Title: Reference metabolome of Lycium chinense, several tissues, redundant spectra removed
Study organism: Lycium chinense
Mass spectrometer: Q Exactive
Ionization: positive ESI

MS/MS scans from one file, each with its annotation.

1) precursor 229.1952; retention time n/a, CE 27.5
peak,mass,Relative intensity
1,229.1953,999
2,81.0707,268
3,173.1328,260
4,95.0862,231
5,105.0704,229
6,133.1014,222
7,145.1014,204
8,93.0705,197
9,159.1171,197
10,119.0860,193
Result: The ion is C17H25+.
Fragment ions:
  229.1953 precursor
  173.1328 C13H17+ (C4H8 lost)
  159.1171 C12H15+ (C5H10 lost)
  145.1014 C11H13+ (C6H12 lost)
  133.1014 C10H13+ (C7H12 lost)
  119.0860 C9H11+
  105.0704 C8H9+
  95.0862 C7H11+
  93.0705 C7H9+
  81.0707 C6H9+

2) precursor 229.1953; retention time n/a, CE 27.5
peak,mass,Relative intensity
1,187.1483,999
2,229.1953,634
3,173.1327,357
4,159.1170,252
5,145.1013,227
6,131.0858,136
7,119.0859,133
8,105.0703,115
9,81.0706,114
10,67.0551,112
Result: The ion is C17H25+.
Fragment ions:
  229.1953 precursor
  187.1483 C14H19+ (C3H6 lost)
  173.1327 C13H17+ (C4H8 lost)
  159.1170 C12H15+ (C5H10 lost)
  145.1013 C11H13+ (C6H12 lost)
  131.0858 C10H11+ (C7H14 lost)
  119.0859 C9H11+
  105.0703 C8H9+
  81.0706 C6H9+
  67.0551 C5H7+

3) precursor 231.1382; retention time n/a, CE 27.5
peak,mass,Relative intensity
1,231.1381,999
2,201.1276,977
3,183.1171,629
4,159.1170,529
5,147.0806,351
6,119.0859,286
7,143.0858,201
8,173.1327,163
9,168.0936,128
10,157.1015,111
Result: The ion is C15H19O2+.
Fragment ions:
  231.1381 precursor
  201.1276 C14H17O+ (CH2O lost)
  183.1171 C14H15+ (CH4O2 lost)
  173.1327 C13H17+ (C2H2O2 lost)
  168.0936 C13H12+•
  159.1170 C12H15+ (C3H4O2 lost)
  157.1015 C12H13+ (C3H6O2 lost)
  147.0806 C10H11O+ (C5H8O lost)
  143.0858 C11H11+ (C4H8O2 lost)
  119.0859 C9H11+

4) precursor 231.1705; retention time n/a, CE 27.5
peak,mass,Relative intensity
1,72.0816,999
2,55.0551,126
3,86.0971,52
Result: Ion C11H23N2O3+, likely [M+H]+ of C11H22N2O3; structure open. Likely class: Carboxylic acids and derivatives.
Chance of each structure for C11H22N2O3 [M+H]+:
  Valylleucine, CC(C)CC(NC(=O)C(N)C(C)C)C(=O)O 8%
  ValylIsoleucine, CCC(C)C(NC(=O)C(N)C(C)C)C(=O)O 5%
  none of these 87%
Fragment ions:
  86.0971 C5H12N+
  72.0816 C4H10N+
  55.0551 C4H7+

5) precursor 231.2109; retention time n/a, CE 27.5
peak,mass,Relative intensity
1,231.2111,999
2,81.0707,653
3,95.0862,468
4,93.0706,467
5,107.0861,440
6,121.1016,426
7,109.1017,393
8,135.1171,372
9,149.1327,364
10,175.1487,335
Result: The ion is C17H27+.
Fragment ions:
  231.2111 precursor
  175.1487 C13H19+ (C4H8 lost)
  149.1327 C11H17+ (C6H10 lost)
  135.1171 C10H15+ (C7H12 lost)
  121.1016 C9H13+
  109.1017 C8H13+
  107.0861 C8H11+
  95.0862 C7H11+
  93.0706 C7H9+
  81.0707 C6H9+

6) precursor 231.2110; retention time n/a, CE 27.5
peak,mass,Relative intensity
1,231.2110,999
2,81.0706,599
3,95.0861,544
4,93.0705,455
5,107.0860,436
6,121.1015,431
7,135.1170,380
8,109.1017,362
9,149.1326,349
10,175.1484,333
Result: The ion is C17H27+.
Fragment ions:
  231.2110 precursor
  175.1484 C13H19+ (C4H8 lost)
  149.1326 C11H17+ (C6H10 lost)
  135.1170 C10H15+ (C7H12 lost)
  121.1015 C9H13+
  109.1017 C8H13+
  107.0860 C8H11+
  95.0861 C7H11+
  93.0705 C7H9+
  81.0706 C6H9+

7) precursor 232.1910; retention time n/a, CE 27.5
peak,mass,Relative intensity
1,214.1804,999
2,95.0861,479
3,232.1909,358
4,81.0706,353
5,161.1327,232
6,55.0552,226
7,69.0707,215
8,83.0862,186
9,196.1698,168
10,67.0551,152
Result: Ion C12H26NO3+, likely [M+H]+ of C12H25NO3; structure open.
Fragment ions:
  232.1909 precursor
  214.1804 C12H24NO2+ (H2O lost)
  196.1698 C12H22NO+ (2 H2O lost)
  161.1327 C12H17+ (H9NO3 lost)
  95.0861 C7H11+
  83.0862 C6H11+
  81.0706 C6H9+
  69.0707 C5H9+
  67.0551 C5H7+
  55.0552 C4H7+

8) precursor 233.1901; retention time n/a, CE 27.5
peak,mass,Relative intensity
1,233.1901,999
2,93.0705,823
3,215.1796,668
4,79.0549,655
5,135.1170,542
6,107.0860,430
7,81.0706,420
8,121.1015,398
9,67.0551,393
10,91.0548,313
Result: The ion is C16H25O+.
Fragment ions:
  233.1901 precursor
  215.1796 C16H23+ (H2O lost)
  135.1170 C10H15+ (C6H10O lost)
  121.1015 C9H13+
  107.0860 C8H11+
  93.0705 C7H9+
  91.0548 C7H7+
  81.0706 C6H9+
  79.0549 C6H7+
  67.0551 C5H7+

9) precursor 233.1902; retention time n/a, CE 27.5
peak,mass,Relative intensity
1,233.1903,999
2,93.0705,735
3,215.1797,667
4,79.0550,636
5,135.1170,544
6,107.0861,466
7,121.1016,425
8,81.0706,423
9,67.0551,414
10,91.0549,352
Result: The ion is C16H25O+.
Fragment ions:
  233.1903 precursor
  215.1797 C16H23+ (H2O lost)
  135.1170 C10H15+ (C6H10O lost)
  121.1016 C9H13+
  107.0861 C8H11+
  93.0705 C7H9+
  91.0549 C7H7+
  81.0706 C6H9+
  79.0550 C6H7+
  67.0551 C5H7+

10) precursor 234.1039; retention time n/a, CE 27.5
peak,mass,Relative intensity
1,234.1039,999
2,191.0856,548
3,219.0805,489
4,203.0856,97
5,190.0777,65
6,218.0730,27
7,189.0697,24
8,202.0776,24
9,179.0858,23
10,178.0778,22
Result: No annotation.

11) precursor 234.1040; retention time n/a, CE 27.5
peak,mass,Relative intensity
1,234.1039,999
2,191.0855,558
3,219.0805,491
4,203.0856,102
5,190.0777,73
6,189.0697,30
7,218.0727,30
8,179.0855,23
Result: Not annotated.

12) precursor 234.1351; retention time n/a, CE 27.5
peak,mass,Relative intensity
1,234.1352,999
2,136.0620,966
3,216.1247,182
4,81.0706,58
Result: Ion C11H16N5O+, likely [M+H]+ of C11H15N5O; structure open. Likely class: Imidazopyrimidines.
Chance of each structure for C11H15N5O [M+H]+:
  9-(5-ethyloxolan-2-yl)purin-6-amine, CCC1CCC(n2cnc3c(N)ncnc32)O1 4%
  9-[(2R,4S,5R)-4,5-dimethyloxolan-2-yl]purin-6-amine, CC1CC(n2cnc3c(N)ncnc32)OC1C 4%
  9-[(5R)-3,5-dimethyloxolan-2-yl]purin-6-amine, CC1CC(C)C(n2cnc3c(N)ncnc32)O1 3%
  none of these 89%
Fragment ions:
  234.1352 precursor
  216.1247 C11H14N5+ (H2O lost)
  136.0620 C5H6N5+ (C6H10O lost)
  81.0706 C6H9+

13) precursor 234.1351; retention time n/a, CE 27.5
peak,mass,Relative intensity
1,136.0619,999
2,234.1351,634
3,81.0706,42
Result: The ion is C11H16N5O+. Likely class: Imidazopyrimidines.
Fragment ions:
  234.1351 precursor
  136.0619 C5H6N5+ (C6H10O lost)
  81.0706 C6H9+

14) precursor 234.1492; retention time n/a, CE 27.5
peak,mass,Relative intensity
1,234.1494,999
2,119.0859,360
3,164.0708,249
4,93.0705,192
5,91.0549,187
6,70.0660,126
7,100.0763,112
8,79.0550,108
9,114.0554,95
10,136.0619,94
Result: The ion is C14H20NO2+.
Fragment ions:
  234.1494 precursor
  164.0708 C9H10NO2+ (C5H10 lost)
  119.0859 C9H11+
  114.0554 C5H8NO2+
  100.0763 C5H10NO+
  93.0705 C7H9+
  91.0549 C7H7+
  79.0550 C6H7+
  70.0660 C4H8N+

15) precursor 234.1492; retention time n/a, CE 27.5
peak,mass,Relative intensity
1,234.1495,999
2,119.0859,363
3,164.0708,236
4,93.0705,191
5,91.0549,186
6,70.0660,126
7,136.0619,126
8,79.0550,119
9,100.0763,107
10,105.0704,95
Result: The ion is C14H20NO2+. Likely class: Carboxylic acids and derivatives.
Fragment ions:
  234.1495 precursor
  164.0708 C9H10NO2+ (C5H10 lost)
  119.0859 C9H11+
  105.0704 C8H9+
  100.0763 C5H10NO+
  93.0705 C7H9+
  91.0549 C7H7+
  79.0550 C6H7+
  70.0660 C4H8N+

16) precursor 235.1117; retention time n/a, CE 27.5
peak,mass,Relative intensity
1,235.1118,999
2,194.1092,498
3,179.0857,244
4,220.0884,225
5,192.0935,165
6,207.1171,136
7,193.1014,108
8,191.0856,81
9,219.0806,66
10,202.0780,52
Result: The ion is C17H15O+.
Fragment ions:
  235.1118 precursor
  220.0884 C16H12O+•
  219.0806 C16H11O+ (CH4 lost)
  207.1171 C16H15+ (CO lost)
  202.0780 C16H10+•
  194.1092 C15H14+•
  193.1014 C15H13+ (C2H2O lost)
  192.0935 C15H12+•
  191.0856 C15H11+ (C2H4O lost)
  179.0857 C14H11+ (C3H4O lost)

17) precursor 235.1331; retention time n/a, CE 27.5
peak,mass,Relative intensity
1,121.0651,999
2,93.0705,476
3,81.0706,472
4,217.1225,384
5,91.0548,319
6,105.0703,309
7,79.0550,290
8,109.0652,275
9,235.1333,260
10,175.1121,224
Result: The ion is C14H19O3+.
Fragment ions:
  235.1333 precursor
  217.1225 C14H17O2+ (H2O lost)
  175.1121 C12H15O+ (C2H4O2 lost)
  121.0651 C8H9O+
  109.0652 C7H9O+
  105.0703 C8H9+
  93.0705 C7H9+
  91.0548 C7H7+
  81.0706 C6H9+
  79.0550 C6H7+

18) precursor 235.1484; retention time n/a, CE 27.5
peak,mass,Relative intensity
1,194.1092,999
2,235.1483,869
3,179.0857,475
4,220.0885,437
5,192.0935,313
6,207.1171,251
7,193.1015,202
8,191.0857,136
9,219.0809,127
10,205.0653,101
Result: The ion is C18H19+.
Fragment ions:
  235.1483 precursor
  207.1171 C16H15+ (C2H4 lost)
  194.1092 C15H14+•
  193.1015 C15H13+ (C3H6 lost)
  192.0935 C15H12+•
  191.0857 C15H11+ (C3H8 lost)
  179.0857 C14H11+ (C4H8 lost)

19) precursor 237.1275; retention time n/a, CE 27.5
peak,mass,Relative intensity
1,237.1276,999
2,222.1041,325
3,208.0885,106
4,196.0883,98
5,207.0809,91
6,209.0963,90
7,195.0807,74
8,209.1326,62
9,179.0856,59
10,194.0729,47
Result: The ion is C17H17O+.
Fragment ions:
  237.1276 precursor
  222.1041 C16H14O+•
  209.1326 C16H17+ (CO lost)
  209.0963 C15H13O+ (C2H4 lost)
  208.0885 C15H12O+•
  207.0809 C15H11O+ (C2H6 lost)
  196.0883 C14H12O+•
  195.0807 C14H11O+ (C3H6 lost)
  194.0729 C14H10O+•
  179.0856 C14H11+ (C3H6O lost)

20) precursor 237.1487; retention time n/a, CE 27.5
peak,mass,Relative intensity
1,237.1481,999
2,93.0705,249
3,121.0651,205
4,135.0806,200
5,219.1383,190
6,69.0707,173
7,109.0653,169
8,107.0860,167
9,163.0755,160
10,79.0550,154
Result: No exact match. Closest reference: 8-[3-oxo-2-[(E)-pent-2-enyl]cyclopenten-1-yl]octanoic acid, CCC=CCC1=C(CCCCCCCC(=O)O)CCC1=O ([M+H]+ 293.2111), shifted by -56.0626 (-C4H8). 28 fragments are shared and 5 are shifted. Ion C14H21O3+, neutral C14H20O3. Treat the relationship as a lead only.
Fragment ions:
  237.1481 precursor
  219.1383 C14H19O2+ (H2O lost)
  163.0755 C10H11O2+ (C4H10O lost)
  135.0806 C9H11O+
  121.0651 C8H9O+
  109.0653 C7H9O+
  107.0860 C8H11+
  93.0705 C7H9+
  79.0550 C6H7+

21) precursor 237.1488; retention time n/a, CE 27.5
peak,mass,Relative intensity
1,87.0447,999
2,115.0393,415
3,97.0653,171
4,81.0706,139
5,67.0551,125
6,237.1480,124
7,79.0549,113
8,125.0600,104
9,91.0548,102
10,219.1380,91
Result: The ion is C14H21O3+.
Fragment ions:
  237.1480 precursor
  219.1380 C14H19O2+ (H2O lost)
  125.0600 C7H9O2+
  115.0393 C5H7O3+
  97.0653 C6H9O+
  91.0548 C7H7+
  87.0447 C4H7O2+
  81.0706 C6H9+
  79.0549 C6H7+
  67.0551 C5H7+

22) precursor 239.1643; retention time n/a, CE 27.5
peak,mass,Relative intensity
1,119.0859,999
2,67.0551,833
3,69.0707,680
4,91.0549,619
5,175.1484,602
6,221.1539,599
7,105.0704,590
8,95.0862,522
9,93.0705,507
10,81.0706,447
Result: The ion is C14H23O3+.
Fragment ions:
  221.1539 C14H21O2+ (H2O lost)
  175.1484 C13H19+ (CH2O2 + H2O lost)
  119.0859 C9H11+
  105.0704 C8H9+
  95.0862 C7H11+
  93.0705 C7H9+
  91.0549 C7H7+
  81.0706 C6H9+
  69.0707 C5H9+
  67.0551 C5H7+

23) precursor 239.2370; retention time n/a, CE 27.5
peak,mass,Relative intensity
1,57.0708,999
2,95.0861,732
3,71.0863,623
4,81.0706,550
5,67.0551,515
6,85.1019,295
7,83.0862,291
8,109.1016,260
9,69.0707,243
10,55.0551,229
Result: The ion is C16H31O+. Likely class: Fatty Acyls.
Fragment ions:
  109.1016 C8H13+
  95.0861 C7H11+
  85.1019 C6H13+
  83.0862 C6H11+
  81.0706 C6H9+
  71.0863 C5H11+
  69.0707 C5H9+
  67.0551 C5H7+
  57.0708 C4H9+
  55.0551 C4H7+

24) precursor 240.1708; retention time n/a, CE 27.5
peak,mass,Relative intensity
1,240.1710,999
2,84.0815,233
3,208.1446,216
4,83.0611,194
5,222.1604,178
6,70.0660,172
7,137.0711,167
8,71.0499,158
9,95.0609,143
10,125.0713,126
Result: Ion formula probably C12H22N3O2+.
Fragment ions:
  240.1710 precursor
  222.1604 C12H20N3O+ (H2O lost)
  208.1446 C11H18N3O+ (CH4O lost)
  137.0711 C7H9N2O+
  125.0713 C6H9N2O+
  95.0609 C5H7N2+
  84.0815 C5H10N+
  83.0611 C4H7N2+
  71.0499 C4H7O+
  70.0660 C4H8N+

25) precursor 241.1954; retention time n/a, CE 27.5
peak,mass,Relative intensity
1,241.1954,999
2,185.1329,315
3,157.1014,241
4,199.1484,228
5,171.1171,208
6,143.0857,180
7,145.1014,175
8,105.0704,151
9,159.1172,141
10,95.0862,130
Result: The ion is C18H25+.
Fragment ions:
  241.1954 precursor
  199.1484 C15H19+ (C3H6 lost)
  185.1329 C14H17+ (C4H8 lost)
  171.1171 C13H15+ (C5H10 lost)
  159.1172 C12H15+ (C6H10 lost)
  157.1014 C12H13+ (C6H12 lost)
  145.1014 C11H13+ (C7H12 lost)
  143.0857 C11H11+ (C7H14 lost)
  105.0704 C8H9+
  95.0862 C7H11+

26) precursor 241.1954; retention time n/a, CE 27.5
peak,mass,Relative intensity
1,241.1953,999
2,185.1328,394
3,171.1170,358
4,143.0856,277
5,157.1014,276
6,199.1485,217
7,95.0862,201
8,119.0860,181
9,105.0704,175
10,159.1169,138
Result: The ion is C18H25+.
Fragment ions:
  241.1953 precursor
  199.1485 C15H19+ (C3H6 lost)
  185.1328 C14H17+ (C4H8 lost)
  171.1170 C13H15+ (C5H10 lost)
  159.1169 C12H15+ (C6H10 lost)
  157.1014 C12H13+ (C6H12 lost)
  143.0856 C11H11+ (C7H14 lost)
  119.0860 C9H11+
  105.0704 C8H9+
  95.0862 C7H11+

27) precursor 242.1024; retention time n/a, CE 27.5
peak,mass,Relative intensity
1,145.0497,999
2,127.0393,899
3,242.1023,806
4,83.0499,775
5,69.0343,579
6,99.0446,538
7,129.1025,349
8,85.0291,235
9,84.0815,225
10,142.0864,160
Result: The ion is C11H16NO5+.
Chance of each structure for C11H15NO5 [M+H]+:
  O=C(O)CC=CCC(=O)N1CCCC1C(=O)O (in silico) 13%
  none of these 87%
Fragment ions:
  242.1023 precursor
  145.0497 C6H9O4+ (C5H7NO lost)
  142.0864 C7H12NO2+
  127.0393 C6H7O3+
  99.0446 C5H7O2+
  85.0291 C4H5O2+
  84.0815 C5H10N+
  83.0499 C5H7O+
  69.0343 C4H5O+

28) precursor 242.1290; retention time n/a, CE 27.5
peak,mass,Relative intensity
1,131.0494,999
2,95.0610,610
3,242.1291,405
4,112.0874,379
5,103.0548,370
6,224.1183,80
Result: Ion C14H16N3O+, likely [M+H]+ of C14H15N3O; structure open. Likely class: Cinnamic acids and derivatives.
Chance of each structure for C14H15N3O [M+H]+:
  N-[2-(1H-imidazol-5-yl)ethyl]-3-phenylprop-2-enamide, O=C(C=Cc1ccccc1)NCCc1cnc[nH]1 37%
  none of these 63%
Fragment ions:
  242.1291 precursor
  224.1183 C14H14N3+ (H2O lost)
  131.0494 C9H7O+
  112.0874 C5H10N3+
  103.0548 C8H7+
  95.0610 C5H7N2+

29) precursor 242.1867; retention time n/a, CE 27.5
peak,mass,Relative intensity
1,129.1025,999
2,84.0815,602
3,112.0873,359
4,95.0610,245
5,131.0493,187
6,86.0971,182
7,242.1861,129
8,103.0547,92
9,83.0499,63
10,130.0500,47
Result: The ion is C12H24N3O2+. Likely class: Carboxylic acids and derivatives.
Fragment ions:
  242.1861 precursor
  131.0493 C9H7O+
  129.1025 C6H13N2O+
  112.0873 C5H10N3+
  103.0547 C8H7+
  95.0610 C5H7N2+
  86.0971 C5H12N+
  84.0815 C5H10N+
  83.0499 C5H7O+

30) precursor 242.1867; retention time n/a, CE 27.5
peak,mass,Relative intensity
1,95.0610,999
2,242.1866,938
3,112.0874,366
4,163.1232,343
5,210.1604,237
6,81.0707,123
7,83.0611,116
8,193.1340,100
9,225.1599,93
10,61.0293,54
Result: Ion C12H24N3O2+, likely [M+H]+ of C12H23N3O2; structure open.
Fragment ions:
  242.1866 precursor
  225.1599 C12H21N2O2+ (NH3 lost)
  210.1604 C11H20N3O+ (CH4O lost)
  193.1340 C11H17N2O+ (CH7NO lost)
  163.1232 C10H15N2+ (C2H9NO2 lost)
  112.0874 C5H10N3+
  95.0610 C5H7N2+
  83.0611 C4H7N2+
  81.0707 C6H9+
  61.0293 C2H5O2+

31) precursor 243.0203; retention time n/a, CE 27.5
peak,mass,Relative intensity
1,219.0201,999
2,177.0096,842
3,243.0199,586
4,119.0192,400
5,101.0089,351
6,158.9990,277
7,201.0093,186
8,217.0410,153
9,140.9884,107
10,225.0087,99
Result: Unknown.

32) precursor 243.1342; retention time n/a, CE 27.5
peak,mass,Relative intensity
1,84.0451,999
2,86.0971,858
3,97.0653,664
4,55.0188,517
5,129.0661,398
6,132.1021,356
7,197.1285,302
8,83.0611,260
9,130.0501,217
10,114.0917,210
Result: Ion C11H19N2O4+, likely [M+H]+ of C11H18N2O4; structure open. Likely class: Carboxylic acids and derivatives.
Chance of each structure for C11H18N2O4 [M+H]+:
  5-amino-2-(hex-2-enoylamino)-5-oxopentanoic acid, CCCC=CC(=O)NC(CCC(N)=O)C(=O)O (in silico) 21%
  none of these 79%
Fragment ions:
  197.1285 C10H17N2O2+ (CH2O2 lost)
  132.1021 C6H14NO2+
  130.0501 C5H8NO3+
  129.0661 C5H9N2O2+
  114.0917 C6H12NO+
  97.0653 C6H9O+
  86.0971 C5H12N+
  84.0451 C4H6NO+
  83.0611 C4H7N2+
  55.0188 C3H3O+

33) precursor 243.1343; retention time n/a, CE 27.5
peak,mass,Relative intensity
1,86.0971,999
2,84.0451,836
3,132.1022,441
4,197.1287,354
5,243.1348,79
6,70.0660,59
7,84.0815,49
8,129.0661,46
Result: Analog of Pyroglutamylvaline (CC(C)C(NC(=O)C1CCC(=O)N1)C(=O)O); mass difference +14.0157, +CH2. 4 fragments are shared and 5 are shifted. That gives C11H18N2O4 ([M+H]+). Suggests one more CH2 (methylated form or homolog). The scaffold is a hypothesis.
Fragment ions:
  243.1348 precursor
  197.1287 C10H17N2O2+ (CH2O2 lost)
  132.1022 C6H14NO2+
  129.0661 C5H9N2O2+
  86.0971 C5H12N+
  84.0815 C5H10N+
  84.0451 C4H6NO+
  70.0660 C4H8N+

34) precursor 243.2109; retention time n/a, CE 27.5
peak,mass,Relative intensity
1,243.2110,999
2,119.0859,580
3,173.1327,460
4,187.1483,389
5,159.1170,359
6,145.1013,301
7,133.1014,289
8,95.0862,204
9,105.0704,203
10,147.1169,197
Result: The ion is C18H27+.
Chance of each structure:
  CC(=CCO)C1=CC2=C(CCCC1)CCCC2(C)C as [M+H-H2O]+ 6%
  CC1=CCC2(O)C(C)(C)C3CC1C2(C)CC3=C(C)C as [M+H-H2O]+ 4%
  C=C1C=C2CCC3CCCC2(C3C)C2C1C2(C)C as [M+H]+ 3%
  none of these 87%
Fragment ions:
  243.2110 precursor
  187.1483 C14H19+ (C4H8 lost)
  173.1327 C13H17+ (C5H10 lost)
  159.1170 C12H15+ (C6H12 lost)
  147.1169 C11H15+ (C7H12 lost)
  145.1013 C11H13+ (C7H14 lost)
  133.1014 C10H13+
  119.0859 C9H11+
  105.0704 C8H9+
  95.0862 C7H11+

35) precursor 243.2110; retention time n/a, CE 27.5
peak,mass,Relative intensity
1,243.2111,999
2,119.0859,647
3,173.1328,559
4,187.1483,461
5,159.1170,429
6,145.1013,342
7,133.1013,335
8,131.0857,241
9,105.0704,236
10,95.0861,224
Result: The ion is C18H27+.
Fragment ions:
  243.2111 precursor
  187.1483 C14H19+ (C4H8 lost)
  173.1328 C13H17+ (C5H10 lost)
  159.1170 C12H15+ (C6H12 lost)
  145.1013 C11H13+ (C7H14 lost)
  133.1013 C10H13+
  131.0857 C10H11+
  119.0859 C9H11+
  105.0704 C8H9+
  95.0861 C7H11+

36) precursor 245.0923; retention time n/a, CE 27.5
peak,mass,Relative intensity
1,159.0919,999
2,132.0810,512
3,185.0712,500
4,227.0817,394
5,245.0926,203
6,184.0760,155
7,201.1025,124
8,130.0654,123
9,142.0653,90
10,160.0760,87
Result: The ion is C13H13N2O3+.
Chance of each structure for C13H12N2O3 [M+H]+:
  O=C(O)CC(=O)NC=Cc1c[nH]c2ccccc12 (in silico) 10%
  4-(1H-indol-3-yl)-2-oxopyrrolidine-3-carboxylic acid, O=C(O)C1C(=O)NCC1c1c[nH]c2ccccc12 8%
  none of these 82%
Fragment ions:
  245.0926 precursor
  227.0817 C13H11N2O2+ (H2O lost)
  201.1025 C12H13N2O+ (CO2 lost)
  185.0712 C11H9N2O+ (C2H4O2 lost)
  184.0760 C12H10NO+ (CH3NO2 lost)
  160.0760 C10H10NO+ (C3H3NO2 lost)
  159.0919 C10H11N2+ (C3H2O3 lost)
  142.0653 C10H8N+
  132.0810 C9H10N+
  130.0654 C9H8N+

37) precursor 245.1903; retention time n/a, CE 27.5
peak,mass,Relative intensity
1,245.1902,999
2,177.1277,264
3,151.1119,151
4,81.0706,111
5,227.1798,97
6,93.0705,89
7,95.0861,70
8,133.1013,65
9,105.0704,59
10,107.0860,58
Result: The ion is C17H25O+.
Chance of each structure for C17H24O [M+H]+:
  O=C1CCC2C1CCC1=C3CCCCC3CCC12 6%
  OC1C=C2CCC3C4CC=CC4CCC3C2CC1 4%
  none of these 90%
Fragment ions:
  245.1902 precursor
  227.1798 C17H23+ (H2O lost)
  177.1277 C12H17O+ (C5H8 lost)
  151.1119 C10H15O+ (C7H10 lost)
  133.1013 C10H13+
  107.0860 C8H11+
  105.0704 C8H9+
  95.0861 C7H11+
  93.0705 C7H9+
  81.0706 C6H9+

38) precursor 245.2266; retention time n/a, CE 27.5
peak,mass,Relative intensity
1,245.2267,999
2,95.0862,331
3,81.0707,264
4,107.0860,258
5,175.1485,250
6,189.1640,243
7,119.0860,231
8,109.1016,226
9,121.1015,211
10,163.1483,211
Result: The ion is C18H29+.
Fragment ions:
  245.2267 precursor
  189.1640 C14H21+ (C4H8 lost)
  175.1485 C13H19+ (C5H10 lost)
  163.1483 C12H19+ (C6H10 lost)
  121.1015 C9H13+
  119.0860 C9H11+
  109.1016 C8H13+
  107.0860 C8H11+
  95.0862 C7H11+
  81.0707 C6H9+
